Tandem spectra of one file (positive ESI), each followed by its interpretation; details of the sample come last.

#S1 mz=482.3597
- Trace (<5%): 60.081 [C3H10N+] 80.948
- Minor (5-20%): 86.096 [C5H12N+] 125.000 [C2H6O4P+] 184.073 [C5H15NO4P+] 482.359 [C24H53NO6P+ precursor]
- Dominant (>50%): 104.107 [C5H14NO+]
Best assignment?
Lipid LPC O-16:0 (C24H52NO6P, [M+H]+), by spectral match. Class: ether lysophosphatidylcholine. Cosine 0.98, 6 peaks. RT = 265 s

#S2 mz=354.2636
- Minor (5-20%): 57.070 [C4H9+]
- Major (20-50%): 59.061 71.086 [C5H11+] 81.070 [C6H9+] 133.086 224.128 [C12H18NO3+] 242.139 [C12H20NO4+] 308.898 354.264 [C20H36NO4+ precursor]
- Dominant (>50%): 73.029 [C3H5O2+] 89.060 182.118 [C10H16NO2+] 200.128 [C10H18NO3+] 312.253 [C18H34NO3+]
What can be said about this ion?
The ion is C20H36NO4+. Confidence 1.00. RT = 265 s

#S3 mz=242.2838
- Trace (<5%): 58.074 72.089
- Minor (5-20%): 85.101 [C6H13+]
- Major (20-50%): 57.070 [C4H9+] 71.086 [C5H11+]
- Dominant (>50%): 242.284 [C16H36N+ precursor]
Best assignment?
The ion is C16H36N+. Class: Organonitrogen compounds. Confidence 1.00. RT = 266 s

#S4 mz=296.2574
- Major (20-50%): 69.070 [C5H9+] 83.086 [C6H11+]
- Dominant (>50%): 57.070 [C4H9+] 67.054 [C5H7+] 81.070 [C6H9+] 95.086 [C7H11+] 107.085 [C8H11+] 109.101 [C8H13+] 121.101 [C9H13+] 127.112 [C8H15O+] 135.117 [C10H15+] 169.122 [C10H17O2+] 233.227 [C17H29+] 279.232 [C18H31O2+]
What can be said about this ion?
The ion is C18H34NO2+. Confidence 1.00. RT = 266 s

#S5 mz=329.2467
- Minor (5-20%): 133.101 [C10H13+]
- Major (20-50%): 67.055 [C5H7+] 81.070 [C6H9+] 91.054 [C7H7+] 93.070 [C7H9+] 95.085 [C7H11+] 105.070 [C8H9+] 117.070 [C9H9+] 119.085 [C9H11+] 131.085 [C10H11+] 145.101 [C11H13+] 159.117 [C12H15+] 173.132 [C13H17+]
- Dominant (>50%): 329.247 [C22H33O2+ precursor]
Which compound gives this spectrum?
The ion is C22H33O2+. Confidence 1.00. RT = 267 s

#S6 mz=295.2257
- Major (20-50%): 67.054 [C5H7+] 71.086 [C5H11+] 79.054 [C6H7+] 99.080 [C6H11O+] 109.101 [C8H13+]
- Dominant (>50%): 81.070 [C6H9+] 93.070 [C7H9+] 95.085 [C7H11+] 107.085 [C8H11+] 121.101 [C9H13+] 135.117 [C10H15+] 179.143 [C12H19O+] 221.190 [C15H25O+] 277.216 [C18H29O2+]
What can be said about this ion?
Ion C18H31O3+, likely [M+H]+ of C18H30O3; structure open. Confidence 0.89. RT = 268 s

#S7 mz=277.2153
- Major (20-50%): 67.055 [C5H7+] 71.086 [C5H11+] 109.101 [C8H13+] 149.132 [C11H17+] 221.190 [C15H25O+]
- Dominant (>50%): 79.054 [C6H7+] 81.070 [C6H9+] 93.070 [C7H9+] 95.085 [C7H11+] 107.085 [C8H11+] 121.101 [C9H13+] 135.117 [C10H15+] 179.143 [C12H19O+] 277.216 [C18H29O2+ precursor]
Which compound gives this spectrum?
The ion is C18H29O2+. Confidence 1.00. RT = 269 s

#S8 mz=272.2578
- Trace (<5%): 71.086 [C5H11+]
- Minor (5-20%): 57.070 [C4H9+] 69.070 [C5H9+] 81.070 [C6H9+] 83.085 [C6H11+] 95.086 [C7H11+] 97.101 [C7H13+] 109.101 [C8H13+] 230.141 231.125 254.248 [C16H32NO+] 255.232 [C16H31O2+] 272.258 [C16H34NO2+ precursor]
- Dominant (>50%): 62.060 [C2H8NO+]
Which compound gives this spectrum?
Fragments are those of a N-acylethanolamine. Mass fits NAE 14:0, C16H33NO2, as [M+H]+. RT = 270 s

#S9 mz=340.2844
- Major (20-50%): 67.055 [C5H7+] 80.948 107.086 [C8H11+] 109.101 [C8H13+] 123.117 [C9H15+] 135.116 [C10H15+] 167.107 [C10H15O2+] 179.143 [C12H19O+]
- Dominant (>50%): 69.070 [C5H9+] 81.070 [C6H9+] 83.086 [C6H11+] 95.085 [C7H11+] 262.253 [C18H32N+] 277.216 [C18H29O2+]
Which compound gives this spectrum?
The ion is C20H38NO3+. Confidence 0.98. RT = 270 s

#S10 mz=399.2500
- Minor (5-20%): 59.050 [C3H7O+] 98.984 [H4O4P+] 125.000 [C2H6O4P+] 133.086 [C6H13O3+] 143.010 [C2H8O5P+] 399.250 [C18H40O7P+ precursor]
- Major (20-50%): 55.055 [C4H7+] 73.029 [C3H5O2+] 83.086 [C6H11+] 89.060 [C4H9O2+] 101.096 [C6H13O+ from *CCOCCCC] 299.161 [C12H28O6P+ from *OP(=O)(OCCOCCCC)OCCOCCCC]
- Dominant (>50%): 57.070 [C4H9+ from *CCCC] 199.073 [C6H16O5P+]
What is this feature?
[M+H]+ of C18H39O7P: Tri(butoxyethyl)phosphate, CCCCOCCOP(=O)(OCCOCCCC)OCCOCCCC. Class: Organic phosphoric acids and derivatives. Confidence 0.95. RT = 272 s.
Structure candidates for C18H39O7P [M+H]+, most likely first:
  Tri(butoxyethyl)phosphate, CCCCOCCOP(=O)(OCCOCCCC)OCCOCCCC (95%)
  something else (5%)

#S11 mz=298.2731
- Major (20-50%): 67.055 [C5H7+] 83.086 [C6H11+] 97.101 [C7H13+] 109.101 [C8H13+] 123.117 [C9H15+] 141.127 [C9H17O+] 245.226 [C18H29+] 263.237 [C18H31O+]
- Dominant (>50%): 57.070 [C4H9+] 69.070 [C5H9+] 71.086 [C5H11+] 81.070 [C6H9+] 87.044 [C4H7O2+] 95.086 [C7H11+]
Annotation?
The ion is C18H36NO2+. Confidence 1.00. RT = 273 s

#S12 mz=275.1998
- Minor (5-20%): 117.070 [C9H9+] 123.080 [C8H11O+] 131.085 [C10H11+] 135.080 [C9H11O+] 159.117 [C12H15+] 171.117 [C13H15+] 181.122 [C11H17O2+] 192.147 215.179 [C16H23+] 217.159 [C15H21O+] 257.190 [C18H25O+]
- Major (20-50%): 111.080 [C7H11O+] 275.200 [C18H27O2+ precursor]
- Dominant (>50%): 191.143 [C13H19O+]
Identity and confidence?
The ion is C18H27O2+. Confidence 1.00. RT = 274 s

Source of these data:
Source given for the study: environmental samples
Acquired on: Q Exactive
Preparation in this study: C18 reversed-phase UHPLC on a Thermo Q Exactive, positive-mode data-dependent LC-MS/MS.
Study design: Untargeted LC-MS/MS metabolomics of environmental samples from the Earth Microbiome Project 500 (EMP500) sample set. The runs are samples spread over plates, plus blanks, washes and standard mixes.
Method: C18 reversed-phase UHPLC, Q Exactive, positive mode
Study: EMP 500 Metabolomics
Repository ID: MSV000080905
